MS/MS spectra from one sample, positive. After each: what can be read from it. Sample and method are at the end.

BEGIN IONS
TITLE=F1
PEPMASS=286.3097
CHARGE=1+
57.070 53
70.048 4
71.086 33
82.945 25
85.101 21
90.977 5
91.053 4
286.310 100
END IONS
The ion is C18H40NO+. Confidence 1.00. RT = 7.2 min.
Peak assignments: 57.070 C4H9+; 71.086 C5H11+; 85.101 C6H13+; 286.310 precursor

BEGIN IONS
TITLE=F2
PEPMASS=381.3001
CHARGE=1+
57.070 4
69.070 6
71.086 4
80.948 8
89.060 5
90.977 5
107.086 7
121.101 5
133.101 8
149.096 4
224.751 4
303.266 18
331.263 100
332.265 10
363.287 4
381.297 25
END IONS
The ion is C23H41O4+. Confidence 0.97. RT = 7.2 min.
Peak assignments: 69.070 C5H9+; 107.086 C8H11+; 121.101 C9H13+; 133.101 C10H13+; 331.263 C22H35O2+ loss of CH6O2; 381.297 precursor

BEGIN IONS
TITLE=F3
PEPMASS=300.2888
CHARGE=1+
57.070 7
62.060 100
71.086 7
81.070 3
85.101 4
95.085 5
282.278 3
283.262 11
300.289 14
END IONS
Level 2: Palmitoylethanolamide | C18H37NO2 | [M+H]+ | C(CO)NC(=O)CCCCCCCCCCCCCCC Chain isomers are possible. (Organic acids and derivatives > Carboximidic acids and derivatives). RT = 7.3 min.
Peak assignments: 57.070 C4H9+; 62.060 C2H8NO+; 71.086 C5H11+; 81.070 C6H9+; 85.101 C6H13+; 95.085 C7H11+; 282.278 C18H36NO+ loss of H2O; 283.262 C18H35O2+ loss of NH3; 300.289 precursor
